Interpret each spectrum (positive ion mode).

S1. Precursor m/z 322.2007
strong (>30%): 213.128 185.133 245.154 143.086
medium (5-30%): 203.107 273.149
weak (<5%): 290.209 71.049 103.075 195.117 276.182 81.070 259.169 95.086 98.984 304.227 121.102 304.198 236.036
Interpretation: C18H28NO4+; most likely C18H24O4 as [M+NH4]+. No structure assigned. Elutes at 1108 s.
Peaks: 273.149 = C17H21O3+ loss of CH7NO; 245.154 = C16H21O2+ loss of C2H7NO2; 213.128 = C15H17O+; 203.107 = C13H15O2+; 185.133 = C14H17+; 143.086 = C11H11+

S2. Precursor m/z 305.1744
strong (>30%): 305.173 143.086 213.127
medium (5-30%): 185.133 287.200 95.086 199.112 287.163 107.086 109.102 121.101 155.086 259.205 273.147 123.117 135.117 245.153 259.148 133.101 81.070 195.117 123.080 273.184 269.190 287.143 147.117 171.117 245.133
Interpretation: Composition C18H25O4+; not identified further. Elutes at 1115 s.
Peaks: 305.173 = precursor; 245.153 = C16H21O2+ loss of C2H4O2; 213.127 = C15H17O+ loss of C3H8O3; 199.112 = C14H15O+; 195.117 = C15H15+; 185.133 = C14H17+; 171.117 = C13H15+; 155.086 = C12H11+; 147.117 = C11H15+; 143.086 = C11H11+; 135.117 = C10H15+; 133.101 = C10H13+; 123.117 = C9H15+; 123.080 = C8H11O+; 121.101 = C9H13+; 109.102 = C8H13+; 107.086 = C8H11+; 95.086 = C7H11+; 81.070 = C6H9+

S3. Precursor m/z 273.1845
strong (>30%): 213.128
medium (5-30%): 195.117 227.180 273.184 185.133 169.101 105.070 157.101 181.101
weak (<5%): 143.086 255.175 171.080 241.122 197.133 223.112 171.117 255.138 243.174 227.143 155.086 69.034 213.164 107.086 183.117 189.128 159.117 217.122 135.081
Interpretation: Composition C18H25O2+; not identified further. Elutes at 1118 s.
Peaks: 273.184 = precursor; 255.175 = C18H23O+ loss of H2O; 227.180 = C17H23+ loss of CH2O2; 213.128 = C15H17O+ loss of C3H8O; 195.117 = C15H15+ loss of C3H10O2; 185.133 = C14H17+ loss of C4H8O2; 169.101 = C13H13+; 157.101 = C12H13+; 143.086 = C11H11+; 105.070 = C8H9+

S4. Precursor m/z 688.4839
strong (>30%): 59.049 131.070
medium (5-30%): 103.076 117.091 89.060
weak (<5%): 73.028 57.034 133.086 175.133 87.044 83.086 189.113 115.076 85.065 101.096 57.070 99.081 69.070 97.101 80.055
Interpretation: C33H70NO13+; most likely C33H66O13 as [M+NH4]+. No structure assigned. Elutes at 1118 s.
Chance of each structure for C33H66O13 [M+NH4]+: CC(O)COC(C)COC(C)COC(C)COC(C)COC(C)COC(C)COC(C)COC(C)COC(C)COC(C)C(=O)O (in silico): 0.10; CC(O)COC(C)COC(C)COC(C)COC(C)COC(C)COC(C)COC(C)COC(C)COC(C)COCCC(=O)O: 0.08; other: 0.82
Peaks: 131.070 = C6H11O3+; 117.091 = C6H13O2+; 103.076 = C5H11O2+; 89.060 = C4H9O2+; 73.028 = C3H5O2+; 59.049 = C3H7O+

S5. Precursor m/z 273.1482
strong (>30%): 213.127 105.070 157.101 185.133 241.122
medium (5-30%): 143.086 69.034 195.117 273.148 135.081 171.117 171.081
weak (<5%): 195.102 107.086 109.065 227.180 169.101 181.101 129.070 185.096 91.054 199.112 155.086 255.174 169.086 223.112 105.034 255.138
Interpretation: Composition C17H21O3+; not identified further. Elutes at 1120 s.
Peaks: 273.148 = precursor; 241.122 = C16H17O2+ loss of CH4O; 213.127 = C15H17O+ loss of C2H4O2; 195.117 = C15H15+ loss of C2H6O3; 195.102 = C11H15O3+ loss of C6H6; 185.133 = C14H17+ loss of C3H4O3; 171.117 = C13H15+; 171.081 = C12H11O+; 157.101 = C12H13+; 143.086 = C11H11+; 135.081 = C9H11O+; 109.065 = C7H9O+; 107.086 = C8H11+; 105.070 = C8H9+; 69.034 = C4H5O+

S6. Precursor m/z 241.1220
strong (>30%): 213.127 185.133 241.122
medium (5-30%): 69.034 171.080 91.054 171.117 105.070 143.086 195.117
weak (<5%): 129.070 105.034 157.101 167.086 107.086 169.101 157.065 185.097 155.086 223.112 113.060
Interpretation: Composition C16H17O2+; not identified further. Elutes at 1120 s.
Peaks: 241.122 = precursor; 213.127 = C15H17O+ loss of CO; 195.117 = C15H15+ loss of CH2O2; 185.133 = C14H17+ loss of C2O2; 171.117 = C13H15+ loss of C3H2O2; 171.080 = C12H11O+ loss of C4H6O; 143.086 = C11H11+ loss of C5H6O2; 129.070 = C10H9+; 105.070 = C8H9+; 91.054 = C7H7+; 69.034 = C4H5O+

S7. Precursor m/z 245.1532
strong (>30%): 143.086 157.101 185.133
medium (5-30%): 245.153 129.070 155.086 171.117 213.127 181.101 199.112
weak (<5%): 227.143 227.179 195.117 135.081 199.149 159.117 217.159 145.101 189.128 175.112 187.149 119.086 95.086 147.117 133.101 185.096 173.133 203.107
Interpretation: Composition C16H21O2+; not identified further. Elutes at 1121 s.
Peaks: 245.153 = precursor; 227.143 = C16H19O+ loss of H2O; 213.127 = C15H17O+ loss of CH4O; 199.112 = C14H15O+ loss of C2H6O; 195.117 = C15H15+ loss of CH6O2; 185.133 = C14H17+ loss of C2H4O2; 181.101 = C14H13+ loss of C2H8O2; 171.117 = C13H15+ loss of C3H6O2; 157.101 = C12H13+ loss of C4H8O2; 155.086 = C12H11+ loss of C4H10O2; 143.086 = C11H11+; 135.081 = C9H11O+; 129.070 = C10H9+

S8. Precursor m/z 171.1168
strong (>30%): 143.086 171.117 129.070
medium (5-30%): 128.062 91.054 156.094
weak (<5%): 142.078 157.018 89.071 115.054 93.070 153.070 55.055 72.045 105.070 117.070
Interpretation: Composition C13H15+; not identified further. Elutes at 1122 s.
Peaks: 171.117 = precursor; 143.086 = C11H11+ loss of C2H4; 129.070 = C10H9+ loss of C3H6; 91.054 = C7H7+ loss of C6H8

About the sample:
Acquired on: Q Exactive HF
Method: LC-HRMS Q Exactive HF, positive mode
Setting: river, Luxembourg monitoring
Material: river surface water
Extract: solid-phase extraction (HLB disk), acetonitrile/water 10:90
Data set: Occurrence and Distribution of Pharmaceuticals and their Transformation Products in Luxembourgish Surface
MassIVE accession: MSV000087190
